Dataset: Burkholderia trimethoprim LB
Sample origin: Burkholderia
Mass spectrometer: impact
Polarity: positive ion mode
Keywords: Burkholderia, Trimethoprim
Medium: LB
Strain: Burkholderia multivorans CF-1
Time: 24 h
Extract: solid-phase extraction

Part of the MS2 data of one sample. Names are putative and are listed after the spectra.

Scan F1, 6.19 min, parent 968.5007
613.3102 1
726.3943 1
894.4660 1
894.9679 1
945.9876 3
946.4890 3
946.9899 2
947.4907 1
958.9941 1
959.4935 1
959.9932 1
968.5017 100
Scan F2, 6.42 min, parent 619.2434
70.0651 100 C4H8N+
71.0684 5
116.0703 35 C5H10NO2+
117.0737 2
120.0813 2
184.0619 3
186.0578 3
214.0526 7 C9H12NO3S+
217.1332 15 C13H17N2O+
232.0635 50 C9H14NO4S+
233.0667 5
245.1287 3
260.0587 6 C10H14NO5S+
329.1169 3
357.1111 62 C15H21N2O6S+
358.1143 11
359.1108 2
360.1921 6 C19H26N3O4+
476.1843 7 C23H30N3O6S+
504.1796 45 C24H30N3O7S+
505.1838 14
619.2430 19 precursor
Scan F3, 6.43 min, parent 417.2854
70.0654 6 C4H8N+
110.0713 29 C5H8N3+
138.0672 3
162.1018 4 C9H12N3+
166.0609 6 C7H8N3O2+
207.1242 7 C10H15N4O+
217.1078 4
235.1189 96 C11H15N4O2+
236.1218 8
417.2855 100 precursor
Scan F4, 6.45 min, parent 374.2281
70.0652 57 C4H8N+
86.0963 27 C5H12N+
101.0712 12 C4H9N2O+
116.0706 88 C5H10NO2+
120.0806 21 C8H10N+
129.0660 9 C5H9N2O2+
135.1161 6 C10H15+
136.0759 31 C8H10NO+
147.0763 100 C5H11N2O3+
148.0781 6
153.1277 22 C10H17O+
182.1545 10 C11H20NO+
200.1641 11 C11H22NO2+
204.0970 6 C7H14N3O4+
228.1593 77 C12H22NO3+
229.1627 11
231.1126 12
233.1281 28
234.1317 5
261.1237 7 C14H17N2O3+
299.1970 25 C15H27N2O4+ loss of C2H5NO2
372.1931 7
Scan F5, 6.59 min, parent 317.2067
69.0701 5 C5H9+
83.0855 4 C6H11+
90.0551 37 C3H8NO2+
91.0571 2
93.0701 4 C7H9+
95.0860 3
97.0651 5 C6H9O+
101.0714 6 C4H9N2O+
107.0855 3
135.1172 10 C10H15+
147.0763 32 C5H11N2O3+
153.1270 26 C10H17O+
154.1304 2
182.1539 19 C11H20NO+
183.1576 2
200.1639 22 C11H22NO2+
201.1677 2
210.1487 17 C12H20NO2+
228.1590 100 C12H22NO3+ loss of C3H7NO2
229.1623 12
299.1956 3
317.2067 4 precursor
Scan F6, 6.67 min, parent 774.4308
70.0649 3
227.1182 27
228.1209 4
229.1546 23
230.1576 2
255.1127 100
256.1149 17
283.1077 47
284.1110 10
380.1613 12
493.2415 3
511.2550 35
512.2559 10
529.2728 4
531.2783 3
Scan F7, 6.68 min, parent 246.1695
67.0541 4 C5H7+
69.0699 25 C5H9+
76.0393 100 C2H6NO2+
77.0404 6
79.0543 13 C6H7+
81.0699 8 C6H9+
83.0859 22 C6H11+
93.0699 24 C7H9+
95.0854 11 C7H11+
97.0648 27 C6H9O+
107.0855 22 C8H11+
109.1014 6 C8H13+
111.0807 4 C7H11O+
111.1174 5 C8H15+
135.1166 70 C10H15+
136.1199 6
153.1270 61 C10H17O+ loss of C2H7NO3
154.1300 5
182.1531 5 C11H20NO+ loss of CH2O2 + H2O
228.1591 99 C12H22NO3+ loss of H2O
229.1621 13
246.1699 16 precursor
Scan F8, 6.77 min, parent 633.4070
70.0654 2
90.0551 8 C3H8NO2+
101.0717 2
116.0702 2
147.0763 21 C5H11N2O3+
153.1272 12 C10H17O+
182.1537 14 C11H20NO+
200.1645 18 C11H22NO2+
201.1688 3
210.1492 9 C12H20NO2+
228.1596 82 C12H22NO3+
229.1623 9
299.1975 3
301.2480 3
317.2071 100 C15H29N2O5+
318.2104 15
Scan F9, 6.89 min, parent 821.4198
70.0649 10 C4H8N+
155.0810 19 C7H11N2O2+
167.0812 9 C8H11N2O2+
183.1486 19 C10H19N2O+
185.0915 18 C8H13N2O3+
195.0761 7 C9H11N2O3+
213.0865 14 C9H13N2O4+
217.1330 6 C13H17N2O+
240.1705 6 C12H22N3O2+
252.1341 13 C12H18N3O3+
282.1454 5
310.1393 10 C14H20N3O5+
327.1657 5
332.1602 4
337.2233 41 C17H29N4O3+
338.2253 7
365.2186 16
429.2127 28
430.2170 7
457.2094 14
793.4221 5 C40H57N8O9+ loss of CO
821.4183 100 precursor
Scan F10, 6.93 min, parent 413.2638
70.0650 11
83.0854 5 C6H11+
84.0807 96 C5H10N+
85.0842 5
95.0858 2 C7H11+
97.1011 5 C7H13+
111.0911 2
120.0816 2
125.0594 4
127.0864 2
129.1022 19 C6H13N2O+
130.0862 31 C6H12NO2+
147.1123 18 C6H15N2O2+
155.0817 10
167.1427 22
168.1461 3
173.0914 2
185.0918 3
221.1534 8
377.2424 5 C21H33N2O4+ loss of 2 H2O
395.2518 3
413.2629 100 precursor
Scan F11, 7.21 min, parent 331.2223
69.0703 5 C5H9+
81.0701 5 C6H9+
83.0853 7 C6H11+
93.0698 5 C7H9+
97.0651 7 C6H9O+
104.0707 65 C4H10NO2+
115.0867 19 C5H11N2O+
135.1168 13 C10H15+
141.0665 4 C6H9N2O2+
153.1271 29 C10H17O+
154.1304 4
161.0920 32 C6H13N2O3+
182.1541 17 C11H20NO+
200.1638 24 C11H22NO2+
210.1480 11 C12H20NO2+
228.1591 100 C12H22NO3+
229.1629 14
331.2231 6 precursor
Scan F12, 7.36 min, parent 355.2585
68.9972 4
83.0854 5 C6H11+
84.0808 98 C5H10N+
85.0841 6
97.0647 4
97.1013 7 C7H13+
107.0854 4 C8H11+
111.0443 8
111.0806 3
125.0597 12
129.1021 22 C6H13N2O+
130.0861 66 C6H12NO2+
131.0895 5
137.0960 5 C9H13O+
139.0750 6
147.1127 61 C6H15N2O2+
148.1165 3
153.0910 5
167.1425 5
191.1428 3 C13H19O+
209.1535 12
355.2587 100 precursor
Scan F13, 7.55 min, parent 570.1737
70.0650 5 C4H8N+
116.0708 6 C5H10NO2+
120.0809 4 C8H10N+
166.0858 4 C9H12NO2+
182.0824 6
303.1153 7
308.1847 5 C17H26NO4+
570.1725 100 precursor
Scan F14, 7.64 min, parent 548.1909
79.0543 15 C6H7+
99.0262 24 C5H7S+
104.0529 23 C4H10NS+
107.0491 62 C7H7O+
140.1067 36 C8H14NO+
158.1174 39 C8H16NO2+
162.0913 16 C10H12NO+
176.1277 38 C8H18NO3+
186.1121 23 C9H16NO3+
196.0789 11 C10H14NOS+
210.0950 16 C11H16NOS+
212.1283 15 C11H18NO3+
214.0351 24
227.1386 35 C11H19N2O3+
238.0889 13 C12H16NO2S+
272.0770 13 C12H18NO2S2+
277.1211 42
345.0756 12 C14H21N2O2S3+
373.0701 29 C15H21N2O3S3+
530.1808 61 C23H36N3O5S3+ loss of H2O
531.1828 15
548.1911 100 precursor
Scan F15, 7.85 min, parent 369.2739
79.0541 3
81.0700 3
84.0809 5 C5H10N+
93.0702 3
97.0647 16 C6H9O+
99.0439 3
107.0852 4
113.0595 16 C6H9O2+
125.0595 100 C7H9O2+
126.0630 8
147.1129 2
163.1476 3
223.1691 20 C14H23O2+
224.1725 2
351.2636 6 C20H35N2O3+ loss of H2O
369.2741 61 precursor
Scan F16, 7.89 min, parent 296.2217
96.0806 4 C6H10N+
110.0599 13 C6H8NO+
120.0808 5 C8H10N+
124.0752 10 C7H10NO+
136.0750 5 C8H10NO+
204.1745 11 C14H22N+ loss of C3H8O3
208.1693 4 C13H22NO+ loss of C4H8O2
222.1852 27 C14H24NO+ loss of C3H6O2
223.1889 4
234.1849 5 C15H24NO+ loss of C2H6O2
278.2111 44 C17H28NO2+ loss of H2O
279.2136 9
296.2215 100 precursor
Scan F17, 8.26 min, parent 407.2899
82.0652 28 C5H8N+
84.0808 98 C5H10N+
85.0842 5
96.0443 4
110.0606 5 C6H8NO+
124.0749 4
130.0863 14 C6H12NO2+
134.0965 5 C9H12N+
140.0709 4
144.0811 5 C10H10N+
161.1067 27 C10H13N2+
162.0910 5 C10H12NO+
164.1069 3
167.1438 4 C11H19O+
179.1183 11 C10H15N2O+
260.1996 3
278.2112 4 C17H28NO2+
292.2283 3
344.2596 9 C22H34NO2+ loss of CH5NO2
361.2840 5 C22H37N2O2+ loss of CH2O2
389.2781 3
407.2899 100 precursor
Scan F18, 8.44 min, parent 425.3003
83.0493 8 C5H7O+
84.0811 11 C5H10N+
93.0704 3
107.0854 4 C8H11+
111.0439 66 C6H7O2+
112.0471 4
121.0646 2
129.1021 3 C6H13N2O+
130.0861 4 C6H12NO2+
135.0803 3
147.1136 2
153.0907 10 C9H13O2+
163.1476 4 C12H19+
181.0853 2
219.1735 3
233.1902 4 C16H25O+
251.2004 26 C16H27O2+
252.2040 4
261.1855 2
279.1951 8 C17H27O3+
407.2908 6 C23H39N2O4+ loss of H2O
425.3007 100 precursor
Scan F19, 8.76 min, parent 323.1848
83.0858 9 C6H11+
95.0859 8 C7H11+
97.1014 8 C7H13+
108.9921 67
111.0439 13 C6H7O2+
123.0444 9 C7H7O2+
136.9866 70
137.0239 9 C7H5O3+
139.0397 8 C7H7O3+
153.0182 19 C7H5O4+
154.9977 7
165.0179 34 C8H5O4+
167.1428 26 C11H19O+
183.0286 62 C8H7O5+
201.0392 22
221.1538 25 C14H21O2+
251.1643 11 C15H23O3+ loss of C3H4O2
275.1633 8 C17H23O3+ loss of CH4O2
277.1793 8 C17H25O3+ loss of CH2O2
305.1743 100 C18H25O4+ loss of H2O
306.1776 20
323.1844 66 precursor
Scan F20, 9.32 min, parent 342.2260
97.0644 16 C6H9O+
113.0595 10 C6H9O2+
125.0594 100 C7H9O2+
126.0627 7
140.0519 5
164.0692 5
179.1422 4 C12H19O+
180.1019 4 C10H14NO2+
223.1685 65 C14H23O2+
224.1716 11
322.1833 6
324.2161 8 C18H30NO4+ loss of H2O
340.1945 13
Scan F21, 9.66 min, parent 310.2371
93.0697 5 C7H9+
108.0807 4
110.0600 4 C6H8NO+
120.0803 9 C8H10N+
122.0595 3
124.0753 9 C7H10NO+
132.0803 4 C9H10N+
136.0753 7 C8H10NO+
137.0830 6
138.0908 22 C8H12NO+
150.0910 5 C9H12NO+
151.0985 7
194.1894 4 C13H24N+
204.1742 24 C14H22N+
222.1847 4 C14H24NO+ loss of C4H8O2
236.2003 95 C15H26NO+ loss of C3H6O2
237.2038 15
260.2004 7 C17H26NO+ loss of CH6O2
278.2105 3
292.2261 45 C18H30NO2+ loss of H2O
293.2296 8
310.2366 100 precursor
Scan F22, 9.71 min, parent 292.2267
118.0645 3 C8H8N+
120.0808 10 C8H10N+
132.0804 6 C9H10N+
134.0959 4 C9H12N+
150.0905 6 C9H12NO+
204.1749 27 C14H22N+ loss of C4H8O2
205.1774 4
208.1085 4
208.1325 8 C12H18NO2+ loss of C6H12
236.1995 14
260.2011 5 C17H26NO+ loss of CH4O
292.2259 100 precursor
Scan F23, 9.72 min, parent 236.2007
108.0814 4 C7H10N+
120.0809 6 C8H10N+
122.0601 9 C7H8NO+
124.0752 5 C7H10NO+
136.0753 20 C8H10NO+
137.0830 9 C8H11NO+•
151.0991 10 C9H13NO+•
236.2005 100 precursor
Scan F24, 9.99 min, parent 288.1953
84.0810 2
124.0210 2
144.0447 4 C9H6NO+
158.0597 7 C10H8NO+
159.0679 61 C10H9NO+•
160.0719 8
162.0549 13 C9H8NO2+
172.0753 13 C11H10NO+
173.0829 5
175.0625 5
184.0750 5
186.0905 13 C12H12NO+
286.1794 22
288.1957 100 precursor
Scan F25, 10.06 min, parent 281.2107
69.0697 6 C5H9+
79.0542 5 C6H7+
81.0700 6 C6H9+
83.0854 18 C6H11+
91.0539 5 C7H7+
93.0692 4 C7H9+
95.0491 18 C6H7O+
95.0854 5 C7H11+
97.1010 10 C7H13+
99.0440 7 C5H7O2+
105.0696 8 C8H9+
119.0858 6 C9H11+
123.0441 13 C7H7O2+
123.0798 6 C8H11O+
165.0917 9 C10H13O2+
167.1427 45 C11H19O+
168.1459 4
183.1011 4 C10H15O3+ loss of C7H14
235.2048 19 C16H27O+ loss of CH2O2
263.1999 21 C17H27O2+ loss of H2O
264.2024 5
281.2107 100 precursor

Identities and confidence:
F1 (968.5007): Unknown.
F2 (619.2434): C29H39N4O9S+; most likely C29H38N4O9S as [M+H]+. No structure assigned. Class: Carboxylic acids and derivatives.
F3 (417.2854): The ion is C23H37N4O3+.
Possible structures for C23H38N4O4 [M+H-H2O]+ (probability): 23% CCCCCCCCCCCC(=O)NC(Cc1cnc[nH]1)C(=O)N1CCCC1C(=O)O (in silico); 77% not listed
F4 (374.2281): C17H32N3O6+; most likely C17H31N3O6 as [M+H]+. No structure assigned.
Possible structures for C17H31N3O6 [M+H]+ (probability): 18% CCCCCCCC(O)CC(=O)NCC(=O)NC(C)C(=O)NCC(=O)O (in silico); 82% not listed
F5 (317.2067): C15H29N2O5+; most likely C15H28N2O5 as [M+H]+. No structure assigned. Class: Carboxylic acids and derivatives.
Possible structures for C15H28N2O5 [M+H]+ (probability): 21% CCCCCCCC(O)CC(=O)NCC(=O)NC(C)C(=O)O (in silico); 79% not listed
F6 (774.4308): No annotation.
F7 (246.1695): 3-hydroxydecanoyl glycine, C12H23NO4, [M+H]+, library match (level 2). SMILES CCCCCCCC(O)CC(=O)NCC(=O)O
F8 (633.4070): The ion is C30H57N4O10+. Class: Carboxylic acids and derivatives.
F9 (821.4198): C41H57N8O10+; most likely C41H56N8O10 as [M+H]+. No structure assigned. Class: Carboxylic acids and derivatives.
F10 (413.2638): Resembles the [M+H]+ spectrum of FA 12:1 amide of lysine (m/z 327.2642); the precursor differs by +C3H2O3. Formula C21H36N2O6, [M+H]+. The formula is firmer than the structure.
F11 (331.2223): Ion formula probably C16H31N2O5+.
Possible structures for C16H30N2O5 [M+H]+ (probability): 12% CCCCCCCC(O)CC(=O)NCC(=O)NC(CC)C(=O)O (in silico); 88% not listed
F12 (355.2585): Level 3: related to FA 11:1 amide of lysine, with +C2H2O (+42.0106 Da). That gives C19H34N2O4 ([M+H]+). The link is tentative.
F13 (570.1737): C23H37N3NaO6S3+; most likely C23H37N3O6S3 as [M+Na]+. No structure assigned. Class: Peptidomimetics. Another ion of the same compound would help confirm this.
F14 (548.1909): C23H38N3O6S3+; most likely C23H37N3O6S3 as [M+H]+. No structure assigned. Class: Peptidomimetics.
F15 (369.2739): C20H37N2O4+; most likely C20H36N2O4 as [M+H]+. No structure assigned.
F16 (296.2217): The ion is C17H30NO3+.
F17 (407.2899): C23H39N2O4+; most likely C23H38N2O4 as [M+H]+. No structure assigned.
F18 (425.3003): Ion formula probably C23H41N2O5+.
F19 (323.1848): C18H27O5+; most likely C18H26O5 as [M+H]+. No structure assigned.
Possible structures for C18H26O5 [M+H]+ (probability): 11% CCCCCCCC=C(C)C(=O)c1cc(C(=O)CCO)oc1O (in silico); 89% not listed
F20 (342.2260): The ion is C18H32NO5+.
F21 (310.2371): The ion is C18H32NO3+.
F22 (292.2267): The ion is C18H30NO2+.
F23 (236.2007): The ion is C15H26NO+.
F24 (288.1953): The ion is C18H26NO2+. Class: Quinolines and derivatives.
F25 (281.2107): The ion is C17H29O3+.
